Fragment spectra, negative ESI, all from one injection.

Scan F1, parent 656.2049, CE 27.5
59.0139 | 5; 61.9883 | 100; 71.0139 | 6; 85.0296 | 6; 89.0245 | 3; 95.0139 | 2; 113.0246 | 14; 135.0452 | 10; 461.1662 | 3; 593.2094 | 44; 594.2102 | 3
Precursor ion composition C25H38NO19-; no structure assigned.
Annotated peaks: 59.0139 C2H3O2-; 71.0139 C3H3O2-; 85.0296 C4H5O2-; 113.0246 C5H5O3-; 135.0452 C8H7O2-

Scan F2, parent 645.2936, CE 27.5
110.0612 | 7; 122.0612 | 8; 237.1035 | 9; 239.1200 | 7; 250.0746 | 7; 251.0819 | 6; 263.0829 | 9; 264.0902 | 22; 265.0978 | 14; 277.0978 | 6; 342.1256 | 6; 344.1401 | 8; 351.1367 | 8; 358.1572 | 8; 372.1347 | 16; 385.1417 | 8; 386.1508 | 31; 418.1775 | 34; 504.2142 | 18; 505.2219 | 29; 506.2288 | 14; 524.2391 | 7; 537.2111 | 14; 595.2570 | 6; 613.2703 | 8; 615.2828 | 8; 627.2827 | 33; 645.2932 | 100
C35H41N4O8-; most likely C35H42N4O8 as [M-H]-. No structure assigned. Class: Tetrapyrroles and derivatives. Confidence 0.99.
Annotated peaks: 110.0612 C6H8NO-; 122.0612 C7H8NO-; 237.1035 C15H13N2O-; 239.1200 C15H15N2O-; 250.0746 C15H10N2O2-•; 263.0829 C16H11N2O2-; 264.0902 C16H12N2O2-•; 265.0978 C16H13N2O2-; 277.0978 C17H13N2O2-; 342.1256 C21H16N3O2-; 344.1401 C21H18N3O2-; 351.1367 C20H19N2O4-; 358.1572 C22H20N3O2-; 372.1347 C22H18N3O3-; 385.1417 C20H21N2O6-; 386.1508 C23H20N3O3-; 418.1775 C24H24N3O4-; 504.2142 C28H30N3O6-; 505.2219 C28H31N3O6-•; 506.2288 C28H32N3O6-; 537.2111 C28H31N3O8-•; 595.2570 C34H35N4O6-; 615.2828 C34H39N4O7-; 627.2827 C35H39N4O7-; 645.2932 C35H41N4O8- (precursor)

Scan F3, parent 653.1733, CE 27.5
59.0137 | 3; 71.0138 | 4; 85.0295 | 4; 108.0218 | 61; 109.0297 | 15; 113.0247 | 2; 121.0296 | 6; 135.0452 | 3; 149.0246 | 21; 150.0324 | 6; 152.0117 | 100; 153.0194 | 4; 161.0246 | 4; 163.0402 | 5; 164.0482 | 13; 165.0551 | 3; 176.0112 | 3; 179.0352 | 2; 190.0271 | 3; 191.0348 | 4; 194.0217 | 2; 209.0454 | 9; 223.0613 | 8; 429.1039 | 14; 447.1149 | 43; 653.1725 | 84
C29H33O17-; most likely C29H34O17 as [M-H]-. No structure assigned. Confidence 1.00.
Annotated peaks: 108.0218 C6H4O2-•; 109.0297 C6H5O2-; 121.0296 C7H5O2-; 149.0246 C8H5O3-; 152.0117 C7H4O4-•; 153.0194 C7H5O4-; 163.0402 C9H7O3-; 164.0482 C9H8O3-•; 209.0454 C10H9O5-; 223.0613 C11H11O5-; 429.1039 C18H21O12-; 447.1149 C18H23O13-; 653.1725 C29H33O17- (precursor)
Chance of each structure for C29H34O17 [M-H]-: 0.15 COc1cc(C=CC(=O)OCC2(O)COC(OC3C(Oc4ccc(O)c(C(=O)O)c4)OC(CO)C(O)C3O)C2O)cc(OC)c1O (in silico); 0.85 other

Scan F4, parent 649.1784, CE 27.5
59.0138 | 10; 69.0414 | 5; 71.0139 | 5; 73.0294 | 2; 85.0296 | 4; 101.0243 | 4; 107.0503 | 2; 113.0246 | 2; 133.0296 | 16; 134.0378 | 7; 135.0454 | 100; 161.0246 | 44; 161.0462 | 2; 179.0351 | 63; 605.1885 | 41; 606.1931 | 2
C30H33O16-; most likely C30H34O16 as [M-H]-. No structure assigned. Class: Cinnamic acids and derivatives. Confidence 0.99.
Annotated peaks: 59.0138 C2H3O2-; 71.0139 C3H3O2-; 101.0243 C4H5O3-; 133.0296 C8H5O2-; 135.0454 C8H7O2-; 161.0246 C9H5O3-; 179.0351 C9H7O4-; 605.1885 C29H33O14-

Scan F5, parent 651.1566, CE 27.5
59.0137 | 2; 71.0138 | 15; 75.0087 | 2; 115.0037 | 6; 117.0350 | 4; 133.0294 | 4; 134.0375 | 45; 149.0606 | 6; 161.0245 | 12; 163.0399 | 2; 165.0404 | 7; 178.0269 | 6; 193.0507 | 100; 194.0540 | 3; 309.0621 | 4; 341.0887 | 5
Ion formula probably C29H31O17-. Confidence 0.81.
Annotated peaks: 71.0138 C3H3O2-; 115.0037 C4H3O4-; 134.0375 C8H6O2-•; 149.0606 C9H9O2-; 161.0245 C9H5O3-; 165.0404 C5H9O6-; 193.0507 C10H9O4-; 341.0887 C15H17O9-

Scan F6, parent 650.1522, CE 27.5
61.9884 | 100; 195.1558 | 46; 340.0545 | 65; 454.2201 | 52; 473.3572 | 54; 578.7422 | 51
Not annotated.

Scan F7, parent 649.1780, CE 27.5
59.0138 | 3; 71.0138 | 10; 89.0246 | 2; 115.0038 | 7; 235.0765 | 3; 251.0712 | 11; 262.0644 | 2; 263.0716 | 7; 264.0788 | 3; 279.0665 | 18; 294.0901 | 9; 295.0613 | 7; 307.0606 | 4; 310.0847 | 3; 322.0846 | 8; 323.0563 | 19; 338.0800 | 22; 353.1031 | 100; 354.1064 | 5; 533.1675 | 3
C30H33O16-; most likely C30H34O16 as [M-H]-. No structure assigned. Class: 2-arylbenzofuran flavonoids. Confidence 0.94.
Annotated peaks: 71.0138 C3H3O2-; 115.0038 C4H3O4-; 251.0712 C16H11O3-; 263.0716 C17H11O3-; 279.0665 C17H11O4-; 295.0613 C17H11O5-; 323.0563 C18H11O6-; 338.0800 C19H14O6-•; 353.1031 C20H17O6-

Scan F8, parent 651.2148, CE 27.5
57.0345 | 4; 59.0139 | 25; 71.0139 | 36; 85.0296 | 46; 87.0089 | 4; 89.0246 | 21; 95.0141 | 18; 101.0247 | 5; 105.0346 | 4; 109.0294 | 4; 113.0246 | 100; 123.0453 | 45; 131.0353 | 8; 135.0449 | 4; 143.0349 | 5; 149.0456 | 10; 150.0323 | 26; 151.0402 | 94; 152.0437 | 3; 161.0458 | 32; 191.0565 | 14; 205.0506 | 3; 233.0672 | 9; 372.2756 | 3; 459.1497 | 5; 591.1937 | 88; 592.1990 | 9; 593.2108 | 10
Ion formula C27H39O18-; adduct and structure open. Confidence 0.96.
Annotated peaks: 57.0345 C3H5O-; 59.0139 C2H3O2-; 71.0139 C3H3O2-; 85.0296 C4H5O2-; 87.0089 C3H3O3-; 89.0246 C3H5O3-; 95.0141 C5H3O2-; 101.0247 C4H5O3-; 109.0294 C6H5O2-; 113.0246 C5H5O3-; 123.0453 C7H7O2-; 131.0353 C5H7O4-; 135.0449 C8H7O2-; 143.0349 C6H7O4-; 149.0456 C5H9O5-; 150.0323 C8H6O3-•; 151.0402 C8H7O3-; 161.0458 C6H9O5-; 191.0565 C7H11O6-; 233.0672 C9H13O7-; 591.1937 C25H35O16-; 593.2108 C25H37O16-

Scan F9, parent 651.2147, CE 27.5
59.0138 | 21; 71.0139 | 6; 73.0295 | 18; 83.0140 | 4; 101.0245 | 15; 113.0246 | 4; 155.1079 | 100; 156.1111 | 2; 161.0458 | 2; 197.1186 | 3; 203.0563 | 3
Level 4: C27H40O18 | [M-H]-.
Annotated peaks: 59.0138 C2H3O2-; 71.0139 C3H3O2-; 73.0295 C3H5O2-; 83.0140 C4H3O2-; 101.0245 C4H5O3-; 155.1079 C9H15O2-

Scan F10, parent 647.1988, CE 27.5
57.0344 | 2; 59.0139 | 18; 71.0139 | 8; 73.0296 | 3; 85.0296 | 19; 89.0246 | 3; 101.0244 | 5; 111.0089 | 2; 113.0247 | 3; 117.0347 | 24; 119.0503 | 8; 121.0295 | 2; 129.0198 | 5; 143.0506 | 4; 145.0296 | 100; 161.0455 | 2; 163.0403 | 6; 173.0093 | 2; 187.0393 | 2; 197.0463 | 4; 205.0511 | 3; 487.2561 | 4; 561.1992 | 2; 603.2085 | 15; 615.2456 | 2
C31H35O15-; most likely C31H36O15 as [M-H]-. No structure assigned. Class: Cinnamic acids and derivatives. Confidence 0.94.
Annotated peaks: 59.0139 C2H3O2-; 71.0139 C3H3O2-; 85.0296 C4H5O2-; 101.0244 C4H5O3-; 117.0347 C8H5O-; 119.0503 C8H7O-; 129.0198 C5H5O4-; 143.0506 C10H7O-; 145.0296 C9H5O2-; 163.0403 C9H7O3-; 197.0463 C9H9O5-; 603.2085 C30H35O13-

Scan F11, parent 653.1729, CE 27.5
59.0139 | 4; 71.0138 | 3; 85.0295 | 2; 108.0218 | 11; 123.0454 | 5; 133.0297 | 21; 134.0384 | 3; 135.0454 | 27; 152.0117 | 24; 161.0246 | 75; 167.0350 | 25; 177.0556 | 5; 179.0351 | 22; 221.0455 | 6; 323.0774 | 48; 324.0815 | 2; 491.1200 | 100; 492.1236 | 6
C29H33O17-; most likely C29H34O17 as [M-H]-. No structure assigned. Confidence 0.99.
Annotated peaks: 108.0218 C6H4O2-•; 123.0454 C7H7O2-; 133.0297 C8H5O2-; 135.0454 C8H7O2-; 152.0117 C7H4O4-•; 161.0246 C9H5O3-; 167.0350 C8H7O4-; 177.0556 C10H9O3-; 179.0351 C9H7O4-; 221.0455 C11H9O5-; 323.0774 C15H15O8-; 491.1200 C23H23O12-

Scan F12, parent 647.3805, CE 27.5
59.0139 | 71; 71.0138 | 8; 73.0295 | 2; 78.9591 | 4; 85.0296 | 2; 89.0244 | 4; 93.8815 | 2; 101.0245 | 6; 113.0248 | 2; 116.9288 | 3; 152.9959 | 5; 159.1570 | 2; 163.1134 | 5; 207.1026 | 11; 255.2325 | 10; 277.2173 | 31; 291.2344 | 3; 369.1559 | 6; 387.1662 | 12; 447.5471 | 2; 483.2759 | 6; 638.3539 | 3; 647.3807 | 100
C36H55O10-; most likely C36H56O10 as [M-H]-. No structure assigned. Confidence 0.92.
Annotated peaks: 59.0139 C2H3O2-; 71.0138 C3H3O2-; 89.0244 C3H5O3-; 101.0245 C4H5O3-; 163.1134 C11H15O-; 207.1026 C12H15O3-; 255.2325 C16H31O2-; 277.2173 C18H29O2-; 369.1559 C18H25O8-; 387.1662 C18H27O9-; 483.2759 C29H39O6-; 647.3807 C36H55O10- (precursor)

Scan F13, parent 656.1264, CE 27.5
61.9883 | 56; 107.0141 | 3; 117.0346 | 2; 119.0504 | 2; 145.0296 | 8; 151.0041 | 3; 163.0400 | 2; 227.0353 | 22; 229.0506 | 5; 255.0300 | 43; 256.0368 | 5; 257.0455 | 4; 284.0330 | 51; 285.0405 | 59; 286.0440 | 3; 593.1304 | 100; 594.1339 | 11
Not annotated.

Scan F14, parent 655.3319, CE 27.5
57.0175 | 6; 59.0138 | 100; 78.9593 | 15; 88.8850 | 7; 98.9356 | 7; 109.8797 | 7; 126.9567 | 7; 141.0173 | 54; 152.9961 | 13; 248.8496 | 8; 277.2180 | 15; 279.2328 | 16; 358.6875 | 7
Unassigned.

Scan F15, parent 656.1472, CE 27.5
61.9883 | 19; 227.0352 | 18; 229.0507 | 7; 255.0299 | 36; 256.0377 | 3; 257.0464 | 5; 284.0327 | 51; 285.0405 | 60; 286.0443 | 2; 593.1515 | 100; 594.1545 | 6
No annotation.

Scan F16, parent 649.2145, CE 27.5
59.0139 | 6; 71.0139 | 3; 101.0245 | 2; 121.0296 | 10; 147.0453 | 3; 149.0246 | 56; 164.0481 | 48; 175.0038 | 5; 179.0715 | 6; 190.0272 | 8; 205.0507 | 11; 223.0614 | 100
C31H37O15-; most likely C31H38O15 as [M-H]-. No structure assigned. Confidence 0.83.
Annotated peaks: 59.0139 C2H3O2-; 121.0296 C7H5O2-; 149.0246 C8H5O3-; 164.0481 C9H8O3-•; 179.0715 C10H11O3-; 205.0507 C11H9O4-; 223.0614 C11H11O5-

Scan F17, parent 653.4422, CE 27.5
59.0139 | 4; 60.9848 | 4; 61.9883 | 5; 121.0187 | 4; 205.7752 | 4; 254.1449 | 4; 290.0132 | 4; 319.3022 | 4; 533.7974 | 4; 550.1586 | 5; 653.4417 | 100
Not annotated.

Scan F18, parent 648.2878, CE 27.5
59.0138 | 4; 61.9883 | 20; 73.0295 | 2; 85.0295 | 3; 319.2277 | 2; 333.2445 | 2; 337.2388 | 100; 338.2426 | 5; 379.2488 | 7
No annotation.

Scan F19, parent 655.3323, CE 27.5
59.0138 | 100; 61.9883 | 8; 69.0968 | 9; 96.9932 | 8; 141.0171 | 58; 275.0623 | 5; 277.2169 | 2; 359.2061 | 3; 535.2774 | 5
Not annotated.

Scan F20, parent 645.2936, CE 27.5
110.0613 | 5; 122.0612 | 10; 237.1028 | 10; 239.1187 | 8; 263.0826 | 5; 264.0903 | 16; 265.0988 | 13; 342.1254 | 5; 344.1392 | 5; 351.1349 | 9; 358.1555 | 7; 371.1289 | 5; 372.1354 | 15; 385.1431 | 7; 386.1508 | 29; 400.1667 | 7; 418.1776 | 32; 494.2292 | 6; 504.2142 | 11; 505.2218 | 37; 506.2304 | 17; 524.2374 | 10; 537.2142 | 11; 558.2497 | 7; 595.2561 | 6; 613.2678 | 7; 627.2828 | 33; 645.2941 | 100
C35H41N4O8-; most likely C35H42N4O8 as [M-H]-. No structure assigned. Class: Tetrapyrroles and derivatives. Confidence 0.99.
Annotated peaks: 110.0613 C6H8NO-; 122.0612 C7H8NO-; 237.1028 C15H13N2O-; 239.1187 C15H15N2O-; 263.0826 C16H11N2O2-; 264.0903 C16H12N2O2-•; 265.0988 C16H13N2O2-; 342.1254 C21H16N3O2-; 344.1392 C18H20N2O5-•; 351.1349 C20H19N2O4-; 358.1555 C22H20N3O2-; 371.1289 C24H19O4-; 372.1354 C22H18N3O3-; 385.1431 C23H19N3O3-•; 386.1508 C23H20N3O3-; 400.1667 C24H22N3O3-; 418.1776 C24H24N3O4-; 494.2292 C27H32N3O6-; 504.2142 C28H30N3O6-; 505.2218 C28H31N3O6-•; 506.2304 C28H32N3O6-; 537.2142 C28H31N3O8-•; 558.2497 C33H36NO7-; 595.2561 C34H35N4O6-; 613.2678 C34H37N4O7-; 627.2828 C35H39N4O7-; 645.2941 C35H41N4O8- (precursor)

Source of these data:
Source given for the study: Leonurus japonicus
Mass spectrometer: Q Exactive
Project: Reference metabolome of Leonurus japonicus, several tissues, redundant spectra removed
